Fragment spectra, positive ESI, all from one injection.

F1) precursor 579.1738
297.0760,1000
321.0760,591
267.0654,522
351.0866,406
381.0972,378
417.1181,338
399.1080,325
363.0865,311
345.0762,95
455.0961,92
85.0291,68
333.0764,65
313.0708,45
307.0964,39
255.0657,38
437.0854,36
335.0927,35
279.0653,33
Ion C27H31O14+, likely [M+H]+ of C27H30O14; structure open. Class: Flavonoids. (p = 0.99). tR 284 s.
Peaks:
85.0291 = C4H5O2+
267.0654 = C16H11O4+
297.0760 = C17H13O5+
313.0708 = C17H13O6+
321.0760 = C19H13O5+
351.0866 = C20H15O6+
381.0972 = C21H17O7+ loss of C6H14O7
399.1080 = C21H19O8+ loss of C6H12O6
417.1181 = C21H21O9+ loss of C6H10O5

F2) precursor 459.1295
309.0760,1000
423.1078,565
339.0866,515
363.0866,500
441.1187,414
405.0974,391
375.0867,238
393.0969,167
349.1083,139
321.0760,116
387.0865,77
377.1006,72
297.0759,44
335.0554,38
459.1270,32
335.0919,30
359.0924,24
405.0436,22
Ion C23H23O10+, likely [M+H]+ of C23H22O10; structure open. (p = 0.97). tR 284 s.
Peaks:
297.0759 = C17H13O5+ loss of C6H10O5
309.0760 = C18H13O5+ loss of C5H10O5
321.0760 = C19H13O5+ loss of C4H10O5
339.0866 = C19H15O6+ loss of C4H8O4
349.1083 = C21H17O5+ loss of C2H6O5
363.0866 = C21H15O6+ loss of C2H8O4
375.0867 = C22H15O6+ loss of CH8O4
377.1006 = C22H17O6+ loss of CH6O4
387.0865 = C23H15O6+ loss of H8O4
393.0969 = C22H17O7+ loss of CH6O3
405.0974 = C23H17O7+ loss of 3 H2O
423.1078 = C23H19O8+ loss of 2 H2O
441.1187 = C23H21O9+ loss of H2O
459.1270 = C23H23O10+ (precursor)

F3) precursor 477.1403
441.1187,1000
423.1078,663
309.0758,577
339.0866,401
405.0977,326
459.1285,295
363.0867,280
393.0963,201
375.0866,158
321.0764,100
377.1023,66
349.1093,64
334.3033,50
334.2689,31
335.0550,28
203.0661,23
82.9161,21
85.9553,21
Ion C23H25O11+, likely [M+H]+ of C23H24O11; structure open. (p = 0.94). tR 284 s.
Peaks:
309.0758 = C18H13O5+ loss of C5H12O6
339.0866 = C19H15O6+ loss of C4H10O5
363.0867 = C21H15O6+ loss of C2H10O5
375.0866 = C22H15O6+ loss of CH10O5
377.1023 = C22H17O6+ loss of CH8O5
393.0963 = C22H17O7+ loss of CH8O4
405.0977 = C23H17O7+ loss of H8O4
423.1078 = C23H19O8+ loss of 3 H2O
441.1187 = C23H21O9+ loss of 2 H2O
459.1285 = C23H23O10+ loss of H2O

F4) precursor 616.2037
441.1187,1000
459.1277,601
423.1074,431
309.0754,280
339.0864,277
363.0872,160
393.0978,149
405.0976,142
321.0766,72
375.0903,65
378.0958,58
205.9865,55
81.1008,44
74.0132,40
Composition C30H34NO13+; not identified further. (p = 0.94). tR 284 s.
Peaks:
309.0754 = C18H13O5+
321.0766 = C19H13O5+
339.0864 = C19H15O6+
363.0872 = C21H15O6+
378.0958 = C21H16NO6+
393.0978 = C22H17O7+
405.0976 = C23H17O7+
423.1074 = C23H19O8+ loss of C7H15NO5
441.1187 = C23H21O9+ loss of C7H13NO4
459.1277 = C23H23O10+ loss of C7H11NO3

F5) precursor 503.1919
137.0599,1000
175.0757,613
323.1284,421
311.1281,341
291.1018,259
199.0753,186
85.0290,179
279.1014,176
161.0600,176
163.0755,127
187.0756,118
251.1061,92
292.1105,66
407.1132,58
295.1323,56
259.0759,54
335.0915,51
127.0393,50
Composition C26H31O10+; not identified further. (p = 1.00). tR 285 s.
Peaks:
85.0290 = C4H5O2+
127.0393 = C6H7O3+
137.0599 = C8H9O2+
161.0600 = C10H9O2+
163.0755 = C10H11O2+
175.0757 = C11H11O2+
187.0756 = C12H11O2+
199.0753 = C13H11O2+
251.1061 = C17H15O2+
259.0759 = C18H11O2+
279.1014 = C18H15O3+
291.1018 = C19H15O3+
295.1323 = C19H19O3+
311.1281 = C19H19O4+ loss of C7H12O6
323.1284 = C20H19O4+ loss of C6H12O6
407.1132 = C23H19O7+ loss of C3H12O3

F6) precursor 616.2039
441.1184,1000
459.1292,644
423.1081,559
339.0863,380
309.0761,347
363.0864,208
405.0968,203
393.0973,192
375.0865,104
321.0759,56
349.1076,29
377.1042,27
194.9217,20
Composition C30H34NO13+; not identified further. (p = 0.94). tR 286 s.
Peaks:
309.0761 = C18H13O5+
321.0759 = C19H13O5+
339.0863 = C19H15O6+
363.0864 = C21H15O6+
375.0865 = C22H15O6+
393.0973 = C22H17O7+
405.0968 = C23H17O7+
423.1081 = C23H19O8+ loss of C7H15NO5
441.1184 = C23H21O9+ loss of C7H13NO4
459.1292 = C23H23O10+ loss of C7H11NO3

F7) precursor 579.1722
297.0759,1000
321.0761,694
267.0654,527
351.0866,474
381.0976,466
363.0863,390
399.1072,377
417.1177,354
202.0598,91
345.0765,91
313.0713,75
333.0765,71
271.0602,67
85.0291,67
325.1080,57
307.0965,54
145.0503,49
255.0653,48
Ion C27H31O14+, likely [M+H]+ of C27H30O14; structure open. Class: Flavonoids. (p = 0.98). tR 286 s.
Peaks:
85.0291 = C4H5O2+
145.0503 = C6H9O4+
255.0653 = C15H11O4+
267.0654 = C16H11O4+
271.0602 = C15H11O5+
297.0759 = C17H13O5+
307.0965 = C19H15O4+
313.0713 = C17H13O6+
321.0761 = C19H13O5+
325.1080 = C19H17O5+
351.0866 = C20H15O6+
381.0976 = C21H17O7+ loss of C6H14O7
399.1072 = C21H19O8+ loss of C6H12O6
417.1177 = C21H21O9+ loss of C6H10O5

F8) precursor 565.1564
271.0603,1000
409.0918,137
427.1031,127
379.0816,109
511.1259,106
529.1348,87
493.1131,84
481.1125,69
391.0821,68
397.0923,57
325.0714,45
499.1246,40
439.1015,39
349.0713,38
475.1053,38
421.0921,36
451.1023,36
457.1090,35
Ion C26H29O14+, likely [M+H]+ of C26H28O14; structure open. (p = 0.99). tR 286 s.
Peaks:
271.0603 = C15H11O5+
325.0714 = C18H13O6+
397.0923 = C21H17O8+ loss of C5H12O6
427.1031 = C22H19O9+ loss of C4H10O5
481.1125 = C25H21O10+ loss of CH8O4
493.1131 = C26H21O10+ loss of H8O4
499.1246 = C25H23O11+ loss of CH6O3
511.1259 = C26H23O11+ loss of 3 H2O
529.1348 = C26H25O12+ loss of 2 H2O

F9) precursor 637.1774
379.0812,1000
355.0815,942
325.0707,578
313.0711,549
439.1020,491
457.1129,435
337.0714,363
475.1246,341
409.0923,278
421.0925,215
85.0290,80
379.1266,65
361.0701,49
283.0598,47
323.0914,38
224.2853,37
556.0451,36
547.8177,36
Ion C29H33O16+, likely [M+H]+ of C29H32O16; structure open. (p = 0.99). tR 287 s.
Peaks:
85.0290 = C4H5O2+
283.0598 = C16H11O5+
313.0711 = C17H13O6+
325.0707 = C18H13O6+
337.0714 = C19H13O6+
355.0815 = C19H15O7+
379.0812 = C21H15O7+
409.0923 = C22H17O8+
439.1020 = C23H19O9+ loss of C6H14O7
457.1129 = C23H21O10+ loss of C6H12O6
475.1246 = C23H23O11+ loss of C6H10O5

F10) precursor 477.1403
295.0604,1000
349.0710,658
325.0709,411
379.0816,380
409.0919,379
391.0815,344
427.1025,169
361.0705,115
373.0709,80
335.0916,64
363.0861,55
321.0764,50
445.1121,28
Ion C23H25O11+, likely [M+H]+ of C23H24O11; structure open. (p = 0.99). tR 287 s.
Peaks:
295.0604 = C17H11O5+ loss of C6H14O6
325.0709 = C18H13O6+ loss of C5H12O5
335.0916 = C20H15O5+ loss of C3H10O6
349.0710 = C20H13O6+ loss of C3H12O5
361.0705 = C21H13O6+ loss of C2H12O5
363.0861 = C21H15O6+ loss of C2H10O5
373.0709 = C22H13O6+ loss of CH12O5
379.0816 = C21H15O7+ loss of C2H10O4
391.0815 = C22H15O7+ loss of CH10O4
409.0919 = C22H17O8+ loss of CH8O3
427.1025 = C22H19O9+ loss of CH6O2

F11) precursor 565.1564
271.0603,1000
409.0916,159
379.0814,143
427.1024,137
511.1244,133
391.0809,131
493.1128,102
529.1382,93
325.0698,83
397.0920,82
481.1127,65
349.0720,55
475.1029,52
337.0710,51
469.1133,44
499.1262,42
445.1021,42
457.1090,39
Ion C26H29O14+, likely [M+H]+ of C26H28O14; structure open. (p = 0.99). tR 287 s.
Peaks:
271.0603 = C15H11O5+
325.0698 = C18H13O6+
337.0710 = C19H13O6+
397.0920 = C21H17O8+ loss of C5H12O6
427.1024 = C22H19O9+ loss of C4H10O5
469.1133 = C24H21O10+ loss of C2H8O4
475.1029 = C26H19O9+ loss of H10O5
481.1127 = C25H21O10+ loss of CH8O4
493.1128 = C26H21O10+ loss of H8O4
499.1262 = C25H23O11+ loss of CH6O3
511.1244 = C26H23O11+ loss of 3 H2O

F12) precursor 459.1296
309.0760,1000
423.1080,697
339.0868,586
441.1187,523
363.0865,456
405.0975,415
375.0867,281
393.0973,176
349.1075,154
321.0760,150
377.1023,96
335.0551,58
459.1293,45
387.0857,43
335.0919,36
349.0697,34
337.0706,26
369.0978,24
Ion C23H23O10+, likely [M+H]+ of C23H22O10; structure open. (p = 0.97). tR 288 s.
Peaks:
309.0760 = C18H13O5+ loss of C5H10O5
321.0760 = C19H13O5+ loss of C4H10O5
339.0868 = C19H15O6+ loss of C4H8O4
349.1075 = C21H17O5+ loss of C2H6O5
363.0865 = C21H15O6+ loss of C2H8O4
375.0867 = C22H15O6+ loss of CH8O4
377.1023 = C22H17O6+ loss of CH6O4
387.0857 = C23H15O6+ loss of H8O4
393.0973 = C22H17O7+ loss of CH6O3
405.0975 = C23H17O7+ loss of 3 H2O
423.1080 = C23H19O8+ loss of 2 H2O
441.1187 = C23H21O9+ loss of H2O
459.1293 = C23H23O10+ (precursor)

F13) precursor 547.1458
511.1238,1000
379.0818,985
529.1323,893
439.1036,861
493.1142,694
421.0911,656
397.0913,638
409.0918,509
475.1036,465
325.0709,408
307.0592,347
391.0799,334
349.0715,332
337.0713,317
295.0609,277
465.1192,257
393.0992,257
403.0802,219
Composition C26H27O13+; not identified further. (p = 1.00). tR 288 s.
Peaks:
295.0609 = C17H11O5+
307.0592 = C18H11O5+
325.0709 = C18H13O6+
337.0713 = C19H13O6+
349.0715 = C20H13O6+ loss of C6H14O7
379.0818 = C21H15O7+ loss of C5H12O6
393.0992 = C22H17O7+ loss of C4H10O6
397.0913 = C21H17O8+ loss of C5H10O5
403.0802 = C23H15O7+ loss of C3H12O6
409.0918 = C22H17O8+ loss of C4H10O5
421.0911 = C23H17O8+ loss of C3H10O5
439.1036 = C23H19O9+ loss of C3H8O4
465.1192 = C25H21O9+ loss of CH6O4
475.1036 = C26H19O9+ loss of H8O4
493.1142 = C26H21O10+ loss of 3 H2O
511.1238 = C26H23O11+ loss of 2 H2O
529.1323 = C26H25O12+ loss of H2O

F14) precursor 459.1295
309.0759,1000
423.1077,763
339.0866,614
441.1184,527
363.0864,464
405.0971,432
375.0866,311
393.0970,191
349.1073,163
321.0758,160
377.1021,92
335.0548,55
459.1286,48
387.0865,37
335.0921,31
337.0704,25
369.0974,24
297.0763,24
Ion C23H23O10+, likely [M+H]+ of C23H22O10; structure open. (p = 0.97). tR 289 s.
Peaks:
309.0759 = C18H13O5+ loss of C5H10O5
321.0758 = C19H13O5+ loss of C4H10O5
339.0866 = C19H15O6+ loss of C4H8O4
349.1073 = C21H17O5+ loss of C2H6O5
363.0864 = C21H15O6+ loss of C2H8O4
375.0866 = C22H15O6+ loss of CH8O4
377.1021 = C22H17O6+ loss of CH6O4
393.0970 = C22H17O7+ loss of CH6O3
405.0971 = C23H17O7+ loss of 3 H2O
423.1077 = C23H19O8+ loss of 2 H2O
441.1184 = C23H21O9+ loss of H2O
459.1286 = C23H23O10+ (precursor)

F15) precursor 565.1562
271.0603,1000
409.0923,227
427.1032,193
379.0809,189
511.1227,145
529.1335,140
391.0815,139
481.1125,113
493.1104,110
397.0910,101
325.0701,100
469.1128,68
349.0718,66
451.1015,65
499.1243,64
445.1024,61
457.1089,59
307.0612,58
Ion C26H29O14+, likely [M+H]+ of C26H28O14; structure open. (p = 0.99). tR 289 s.
Peaks:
271.0603 = C15H11O5+
307.0612 = C18H11O5+
325.0701 = C18H13O6+
397.0910 = C21H17O8+ loss of C5H12O6
427.1032 = C22H19O9+ loss of C4H10O5
451.1015 = C24H19O9+ loss of C2H10O5
469.1128 = C24H21O10+ loss of C2H8O4
481.1125 = C25H21O10+ loss of CH8O4
499.1243 = C25H23O11+ loss of CH6O3
511.1227 = C26H23O11+ loss of 3 H2O
529.1335 = C26H25O12+ loss of 2 H2O

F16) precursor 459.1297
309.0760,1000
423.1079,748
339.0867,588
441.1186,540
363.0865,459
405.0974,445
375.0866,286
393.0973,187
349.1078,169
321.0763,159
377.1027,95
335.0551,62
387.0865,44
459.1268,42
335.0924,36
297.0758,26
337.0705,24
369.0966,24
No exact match. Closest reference: Eriodictyol-7-O-glucoside, O=C1CC(c2ccc(O)c(O)c2)Oc2cc(OC3OC(CO)C(O)C(O)C3O)cc(O)c21 ([M+H-H2O]+ 433.1129), shifted by +26.0157 (+C2H2). That gives C23H23O10+. The scaffold is a hypothesis. tR 290 s.
Peaks:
297.0758 = C17H13O5+ loss of C6H10O5
309.0760 = C18H13O5+ loss of C5H10O5
321.0763 = C19H13O5+ loss of C4H10O5
335.0924 = C20H15O5+ loss of C3H8O5
337.0705 = C19H13O6+ loss of C4H10O4
339.0867 = C19H15O6+ loss of C4H8O4
349.1078 = C21H17O5+ loss of C2H6O5
363.0865 = C21H15O6+ loss of C2H8O4
375.0866 = C22H15O6+ loss of CH8O4
387.0865 = C23H15O6+ loss of H8O4
393.0973 = C22H17O7+ loss of CH6O3
405.0974 = C23H17O7+ loss of 3 H2O
423.1079 = C23H19O8+ loss of 2 H2O
441.1186 = C23H21O9+ loss of H2O
459.1268 = C23H23O10+ (precursor)

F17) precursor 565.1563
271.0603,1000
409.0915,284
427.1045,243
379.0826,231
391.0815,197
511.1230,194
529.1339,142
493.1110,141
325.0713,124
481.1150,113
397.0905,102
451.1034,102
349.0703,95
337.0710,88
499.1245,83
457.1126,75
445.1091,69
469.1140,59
Ion C26H29O14+, likely [M+H]+ of C26H28O14; structure open. (p = 0.99). tR 290 s.
Peaks:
271.0603 = C15H11O5+
325.0713 = C18H13O6+
337.0710 = C19H13O6+
397.0905 = C21H17O8+ loss of C5H12O6
427.1045 = C22H19O9+ loss of C4H10O5
451.1034 = C24H19O9+ loss of C2H10O5
457.1126 = C23H21O10+ loss of C3H8O4
469.1140 = C24H21O10+ loss of C2H8O4
481.1150 = C25H21O10+ loss of CH8O4
493.1110 = C26H21O10+ loss of H8O4
499.1245 = C25H23O11+ loss of CH6O3
511.1230 = C26H23O11+ loss of 3 H2O
529.1339 = C26H25O12+ loss of 2 H2O

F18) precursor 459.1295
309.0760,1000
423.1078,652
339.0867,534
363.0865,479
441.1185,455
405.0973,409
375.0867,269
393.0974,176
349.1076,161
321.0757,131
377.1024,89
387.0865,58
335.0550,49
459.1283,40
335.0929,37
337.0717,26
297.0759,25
Ion C23H23O10+, likely [M+H]+ of C23H22O10; structure open. (p = 0.97). tR 291 s.
Peaks:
309.0760 = C18H13O5+ loss of C5H10O5
321.0757 = C19H13O5+ loss of C4H10O5
339.0867 = C19H15O6+ loss of C4H8O4
349.1076 = C21H17O5+ loss of C2H6O5
363.0865 = C21H15O6+ loss of C2H8O4
375.0867 = C22H15O6+ loss of CH8O4
377.1024 = C22H17O6+ loss of CH6O4
387.0865 = C23H15O6+ loss of H8O4
393.0974 = C22H17O7+ loss of CH6O3
405.0973 = C23H17O7+ loss of 3 H2O
423.1078 = C23H19O8+ loss of 2 H2O
441.1185 = C23H21O9+ loss of H2O
459.1283 = C23H23O10+ (precursor)

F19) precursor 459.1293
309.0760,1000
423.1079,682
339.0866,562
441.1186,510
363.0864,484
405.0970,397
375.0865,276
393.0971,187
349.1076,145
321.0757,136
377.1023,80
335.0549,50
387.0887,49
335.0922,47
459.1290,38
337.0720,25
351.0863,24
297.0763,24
Ion C23H23O10+, likely [M+H]+ of C23H22O10; structure open. (p = 0.97). tR 292 s.
Peaks:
309.0760 = C18H13O5+ loss of C5H10O5
321.0757 = C19H13O5+ loss of C4H10O5
335.0922 = C20H15O5+ loss of C3H8O5
339.0866 = C19H15O6+ loss of C4H8O4
349.1076 = C21H17O5+ loss of C2H6O5
363.0864 = C21H15O6+ loss of C2H8O4
375.0865 = C22H15O6+ loss of CH8O4
377.1023 = C22H17O6+ loss of CH6O4
387.0887 = C23H15O6+ loss of H8O4
393.0971 = C22H17O7+ loss of CH6O3
405.0970 = C23H17O7+ loss of 3 H2O
423.1079 = C23H19O8+ loss of 2 H2O
441.1186 = C23H21O9+ loss of H2O
459.1290 = C23H23O10+ (precursor)

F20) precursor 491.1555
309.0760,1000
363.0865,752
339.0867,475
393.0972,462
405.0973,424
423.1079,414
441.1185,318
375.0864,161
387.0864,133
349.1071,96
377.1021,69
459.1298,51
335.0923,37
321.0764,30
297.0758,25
Ion formula probably C24H27O11+. (p = 0.78). tR 293 s.
Peaks:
309.0760 = C18H13O5+ loss of C6H14O6
339.0867 = C19H15O6+ loss of C5H12O5
349.1071 = C21H17O5+ loss of C3H10O6
363.0865 = C21H15O6+ loss of C3H12O5
375.0864 = C22H15O6+ loss of C2H12O5
377.1021 = C22H17O6+ loss of C2H10O5
387.0864 = C23H15O6+ loss of CH12O5
393.0972 = C22H17O7+ loss of C2H10O4
405.0973 = C23H17O7+ loss of CH10O4
423.1079 = C23H19O8+ loss of CH8O3
441.1185 = C23H21O9+ loss of CH6O2
459.1298 = C23H23O10+ loss of CH4O

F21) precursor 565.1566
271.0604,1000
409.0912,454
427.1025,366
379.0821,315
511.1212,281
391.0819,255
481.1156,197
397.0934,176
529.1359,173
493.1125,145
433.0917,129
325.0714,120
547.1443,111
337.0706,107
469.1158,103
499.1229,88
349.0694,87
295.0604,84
Ion C26H29O14+, likely [M+H]+ of C26H28O14; structure open. (p = 0.99). tR 293 s.
Peaks:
271.0604 = C15H11O5+
295.0604 = C17H11O5+
325.0714 = C18H13O6+
337.0706 = C19H13O6+
397.0934 = C21H17O8+ loss of C5H12O6
427.1025 = C22H19O9+ loss of C4H10O5
433.0917 = C24H17O8+ loss of C2H12O6
469.1158 = C24H21O10+ loss of C2H8O4
481.1156 = C25H21O10+ loss of CH8O4
493.1125 = C26H21O10+ loss of H8O4
499.1229 = C25H23O11+ loss of CH6O3
529.1359 = C26H25O12+ loss of 2 H2O
547.1443 = C26H27O13+ loss of H2O

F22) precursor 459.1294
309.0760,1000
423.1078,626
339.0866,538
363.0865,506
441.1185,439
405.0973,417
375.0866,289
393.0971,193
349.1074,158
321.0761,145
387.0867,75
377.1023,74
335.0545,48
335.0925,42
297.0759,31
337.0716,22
Ion C23H23O10+, likely [M+H]+ of C23H22O10; structure open. (p = 0.97). tR 294 s.
Peaks:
309.0760 = C18H13O5+ loss of C5H10O5
321.0761 = C19H13O5+ loss of C4H10O5
335.0925 = C20H15O5+ loss of C3H8O5
339.0866 = C19H15O6+ loss of C4H8O4
349.1074 = C21H17O5+ loss of C2H6O5
363.0865 = C21H15O6+ loss of C2H8O4
375.0866 = C22H15O6+ loss of CH8O4
377.1023 = C22H17O6+ loss of CH6O4
387.0867 = C23H15O6+ loss of H8O4
393.0971 = C22H17O7+ loss of CH6O3
405.0973 = C23H17O7+ loss of 3 H2O
423.1078 = C23H19O8+ loss of 2 H2O
441.1185 = C23H21O9+ loss of H2O

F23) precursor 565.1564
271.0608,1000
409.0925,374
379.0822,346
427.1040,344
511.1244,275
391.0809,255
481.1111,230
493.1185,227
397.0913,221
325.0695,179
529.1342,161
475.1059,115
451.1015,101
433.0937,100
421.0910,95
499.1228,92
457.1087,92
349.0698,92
Ion C26H29O14+, likely [M+H]+ of C26H28O14; structure open. (p = 0.99). tR 294 s.
Peaks:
271.0608 = C15H11O5+
325.0695 = C18H13O6+
397.0913 = C21H17O8+ loss of C5H12O6
421.0910 = C23H17O8+ loss of C3H12O6
427.1040 = C22H19O9+ loss of C4H10O5
433.0937 = C24H17O8+ loss of C2H12O6
451.1015 = C24H19O9+ loss of C2H10O5
481.1111 = C25H21O10+ loss of CH8O4
499.1228 = C25H23O11+ loss of CH6O3
511.1244 = C26H23O11+ loss of 3 H2O
529.1342 = C26H25O12+ loss of 2 H2O

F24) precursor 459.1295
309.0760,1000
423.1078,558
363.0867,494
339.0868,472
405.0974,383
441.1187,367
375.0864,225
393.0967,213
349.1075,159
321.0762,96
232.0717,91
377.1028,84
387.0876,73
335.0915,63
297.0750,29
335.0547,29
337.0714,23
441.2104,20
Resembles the [M+H-H2O]+ spectrum of Eriodictyol-7-O-glucoside (O=C1CC(c2ccc(O)c(O)c2)Oc2cc(OC3OC(CO)C(O)C(O)C3O)cc(O)c21, m/z 433.1129); the precursor differs by +C2H2. That gives C23H23O10+. Treat the relationship as a lead only. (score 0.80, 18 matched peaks). tR 295 s.
Peaks:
297.0750 = C17H13O5+ loss of C6H10O5
309.0760 = C18H13O5+ loss of C5H10O5
321.0762 = C19H13O5+ loss of C4H10O5
335.0915 = C20H15O5+ loss of C3H8O5
337.0714 = C19H13O6+ loss of C4H10O4
339.0868 = C19H15O6+ loss of C4H8O4
349.1075 = C21H17O5+ loss of C2H6O5
363.0867 = C21H15O6+ loss of C2H8O4
375.0864 = C22H15O6+ loss of CH8O4
387.0876 = C23H15O6+ loss of H8O4
393.0967 = C22H17O7+ loss of CH6O3
405.0974 = C23H17O7+ loss of 3 H2O
423.1078 = C23H19O8+ loss of 2 H2O
441.1187 = C23H21O9+ loss of H2O

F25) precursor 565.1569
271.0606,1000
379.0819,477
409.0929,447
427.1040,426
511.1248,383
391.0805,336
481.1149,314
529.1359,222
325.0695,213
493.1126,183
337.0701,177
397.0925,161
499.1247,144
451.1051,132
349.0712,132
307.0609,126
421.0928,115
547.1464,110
Ion C26H29O14+, likely [M+H]+ of C26H28O14; structure open. (p = 0.99). tR 296 s.
Peaks:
271.0606 = C15H11O5+
307.0609 = C18H11O5+
325.0695 = C18H13O6+
337.0701 = C19H13O6+
397.0925 = C21H17O8+ loss of C5H12O6
421.0928 = C23H17O8+ loss of C3H12O6
427.1040 = C22H19O9+ loss of C4H10O5
451.1051 = C24H19O9+ loss of C2H10O5
481.1149 = C25H21O10+ loss of CH8O4
493.1126 = C26H21O10+ loss of H8O4
499.1247 = C25H23O11+ loss of CH6O3
511.1248 = C26H23O11+ loss of 3 H2O
529.1359 = C26H25O12+ loss of 2 H2O
547.1464 = C26H27O13+ loss of H2O

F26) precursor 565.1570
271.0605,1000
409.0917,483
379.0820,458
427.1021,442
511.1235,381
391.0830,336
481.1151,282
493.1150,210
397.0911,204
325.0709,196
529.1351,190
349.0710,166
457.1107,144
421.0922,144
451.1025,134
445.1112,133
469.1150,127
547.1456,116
Ion C26H29O14+, likely [M+H]+ of C26H28O14; structure open. (p = 0.99). tR 297 s.
Peaks:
271.0605 = C15H11O5+
325.0709 = C18H13O6+
397.0911 = C21H17O8+ loss of C5H12O6
421.0922 = C23H17O8+ loss of C3H12O6
427.1021 = C22H19O9+ loss of C4H10O5
445.1112 = C22H21O10+ loss of C4H8O4
451.1025 = C24H19O9+ loss of C2H10O5
469.1150 = C24H21O10+ loss of C2H8O4
481.1151 = C25H21O10+ loss of CH8O4
493.1150 = C26H21O10+ loss of H8O4
511.1235 = C26H23O11+ loss of 3 H2O
529.1351 = C26H25O12+ loss of 2 H2O
547.1456 = C26H27O13+ loss of H2O

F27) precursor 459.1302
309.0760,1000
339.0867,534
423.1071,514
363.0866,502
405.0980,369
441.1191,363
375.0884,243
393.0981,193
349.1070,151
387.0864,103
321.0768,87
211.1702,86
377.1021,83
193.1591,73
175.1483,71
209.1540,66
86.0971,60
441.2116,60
Composition C23H23O10+; not identified further. (p = 1.00). tR 297 s.
Peaks:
309.0760 = C18H13O5+ loss of C5H10O5
321.0768 = C19H13O5+ loss of C4H10O5
339.0867 = C19H15O6+ loss of C4H8O4
349.1070 = C21H17O5+ loss of C2H6O5
363.0866 = C21H15O6+ loss of C2H8O4
375.0884 = C22H15O6+ loss of CH8O4
377.1021 = C22H17O6+ loss of CH6O4
387.0864 = C23H15O6+ loss of H8O4
393.0981 = C22H17O7+ loss of CH6O3
405.0980 = C23H17O7+ loss of 3 H2O
423.1071 = C23H19O8+ loss of 2 H2O
441.1191 = C23H21O9+ loss of H2O

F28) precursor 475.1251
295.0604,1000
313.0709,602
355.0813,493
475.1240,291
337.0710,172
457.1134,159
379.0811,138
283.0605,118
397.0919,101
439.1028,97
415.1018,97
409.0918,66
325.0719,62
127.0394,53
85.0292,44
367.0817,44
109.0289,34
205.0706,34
Ion C23H23O11+, likely [M+H]+ of C23H22O11; structure open. (p = 0.94). tR 297 s.
Peaks:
85.0292 = C4H5O2+
127.0394 = C6H7O3+
283.0605 = C16H11O5+ loss of C7H12O6
295.0604 = C17H11O5+ loss of C6H12O6
313.0709 = C17H13O6+ loss of C6H10O5
325.0719 = C18H13O6+ loss of C5H10O5
337.0710 = C19H13O6+ loss of C4H10O5
355.0813 = C19H15O7+ loss of C4H8O4
367.0817 = C20H15O7+ loss of C3H8O4
379.0811 = C21H15O7+ loss of C2H8O4
397.0919 = C21H17O8+ loss of C2H6O3
409.0918 = C22H17O8+ loss of CH6O3
415.1018 = C21H19O9+ loss of C2H4O2
439.1028 = C23H19O9+ loss of 2 H2O
457.1134 = C23H21O10+ loss of H2O
475.1240 = C23H23O11+ (precursor)

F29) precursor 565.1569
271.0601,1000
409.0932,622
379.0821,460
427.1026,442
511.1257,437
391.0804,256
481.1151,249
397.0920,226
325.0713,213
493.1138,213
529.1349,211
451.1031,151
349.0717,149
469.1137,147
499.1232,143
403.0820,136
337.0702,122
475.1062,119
Ion C26H29O14+, likely [M+H]+ of C26H28O14; structure open. (p = 0.99). tR 297 s.
Peaks:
271.0601 = C15H11O5+
325.0713 = C18H13O6+
337.0702 = C19H13O6+
397.0920 = C21H17O8+ loss of C5H12O6
403.0820 = C23H15O7+ loss of C3H14O7
427.1026 = C22H19O9+ loss of C4H10O5
451.1031 = C24H19O9+ loss of C2H10O5
469.1137 = C24H21O10+ loss of C2H8O4
475.1062 = C19H23O14+ loss of C7H6
481.1151 = C25H21O10+ loss of CH8O4
493.1138 = C26H21O10+ loss of H8O4
499.1232 = C25H23O11+ loss of CH6O3
511.1257 = C26H23O11+ loss of 3 H2O
529.1349 = C26H25O12+ loss of 2 H2O

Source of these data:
Organism: Passiflora incarnata
Acquired on: Orbitrap Fusion
Sample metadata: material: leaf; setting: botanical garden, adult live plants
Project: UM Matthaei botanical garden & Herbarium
Keywords: Plant peptides
Accession: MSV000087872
